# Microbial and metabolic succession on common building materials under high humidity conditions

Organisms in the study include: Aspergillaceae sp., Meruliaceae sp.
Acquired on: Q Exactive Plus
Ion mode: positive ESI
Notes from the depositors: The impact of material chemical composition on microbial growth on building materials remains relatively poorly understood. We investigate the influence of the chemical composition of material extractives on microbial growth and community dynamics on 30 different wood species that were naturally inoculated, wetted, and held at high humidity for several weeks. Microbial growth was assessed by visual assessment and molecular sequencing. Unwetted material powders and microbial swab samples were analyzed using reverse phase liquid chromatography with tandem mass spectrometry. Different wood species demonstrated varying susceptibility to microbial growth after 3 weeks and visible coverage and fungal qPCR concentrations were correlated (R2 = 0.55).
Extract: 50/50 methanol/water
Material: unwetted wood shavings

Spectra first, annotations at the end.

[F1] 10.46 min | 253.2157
81.0698: 26 <C6H9+>
93.0697: 37 <C7H9+>
95.0853: 28 <C7H11+>
105.0698: 26 <C8H9+>
107.0854: 38 <C8H11+>
109.1011: 24 <C8H13+>
119.0853: 38 <C9H11+>
121.1010: 62 <C9H13+>
133.1008: 29 <C10H13+>
135.1166: 47 <C10H15+>
139.0753: 26 <C8H11O2+>
141.0908: 100 <C8H13O2+>
159.1168: 31
161.1320: 32
175.1479: 27 <C13H19+ (C3H10O2 lost)>
189.1633: 39 <C14H21+ (C2H8O2 lost)>
201.1633: 40 <C15H21+ (CH8O2 lost)>
209.1901: 30 <C14H25O+ (C2H4O lost)>
[F2] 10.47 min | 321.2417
69.0698: 43 <C5H9+>
81.0696: 38 <C6H9+>
95.0853: 53 <C7H11+>
105.0696: 28 <C8H9+>
107.0853: 37 <C8H11+>
109.1009: 42 <C8H13+>
119.0853: 40 <C9H11+>
121.1009: 46 <C9H13+>
123.1167: 60 <C9H15+>
133.1012: 47 <C10H13+>
135.1167: 42 <C10H15+>
147.1166: 95 <C11H15+>
149.1320: 42 <C11H17+>
161.1321: 55 <C12H17+>
163.1478: 34 <C12H19+>
175.1478: 29 <C13H19+>
285.2212: 38 <C20H29O+ (2 H2O lost)>
303.2311: 100 <C20H31O2+ (H2O lost)>
[F3] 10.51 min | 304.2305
67.0542: 5 <C5H7+>
69.0699: 10 <C5H9+>
75.0260: 19 <C3H7S+>
81.0698: 12 <C6H9+>
83.0854: 5 <C6H11+>
95.0853: 13 <C7H11+>
97.1011: 6 <C7H13+>
109.1009: 11 <C8H13+>
111.1166: 6 <C8H15+>
121.1012: 5 <C9H13+>
123.1168: 5 <C9H15+>
147.1167: 7 <C11H15+>
149.1320: 5 <C11H17+>
163.1487: 5 <C12H19+>
242.2287: 8
286.2193: 100 <C16H32NOS+ (H2O lost)>
287.2208: 8
304.2300: 45 <C16H34NO2S+ precursor>
[F4] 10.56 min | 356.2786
95.0854: 15 <C7H11+>
109.1010: 10 <C8H13+>
147.1163: 10 <C11H15+>
161.0958: 29 <C11H13O+>
161.1322: 10 <C12H17+>
163.1479: 13 <C12H19+>
173.1321: 13 <C13H17+>
176.1194: 10
177.0910: 12 <C11H13O2+>
177.1635: 23 <C13H21+>
187.1479: 9 <C14H19+>
205.1584: 39
243.2102: 9 <C18H27+>
249.1845: 23
257.2258: 9 <C19H29+ (CH9NO4 lost)>
285.2209: 26 <C20H29O+ (H9NO3 lost)>
303.2312: 100 <C20H31O2+ (2 H2O + NH3 lost)>
304.2350: 12
[F5] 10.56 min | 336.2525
69.0699: 4 <C5H9+>
73.0646: 4
81.0698: 3
100.1120: 4
115.0754: 18 <C6H11O2+>
145.1007: 3
185.1321: 4
187.1479: 45 <C14H19+>
197.1321: 4
199.1485: 16
201.1634: 20 <C15H21+>
239.1792: 18 <C18H23+ (C2H11NO3 lost)>
255.2113: 16 <C19H27+ (CH7NO3 lost)>
265.1955: 9 <C20H25+ (H9NO3 lost)>
283.2051: 61 <C20H27O+ (2 H2O + NH3 lost)>
284.2094: 10
301.2159: 100 <C20H29O2+ (H2O + NH3 lost)>
302.2201: 11

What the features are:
F1 (253.2157): Ion formula C16H29O2+; adduct and structure open. Estimated probability 0.96.
F2 (321.2417): Ion formula C20H33O3+; adduct and structure open. Estimated probability 1.00.
F3 (304.2305): Formula only (level 4): ion C16H34NO2S+; adduct uncertain.
F4 (356.2786): Likely formula C20H34O4 ([M+NH4]+, ion C20H38NO4+).
Chance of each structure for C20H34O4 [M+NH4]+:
CC(CCC1(C)C(C)CCC2(CO)C(CO)=CCCC21)CC(=O)O 0.10
not listed 0.90
F5 (336.2525): Likely formula C20H30O3 ([M+NH4]+, ion C20H34NO3+). Estimated probability 0.98.
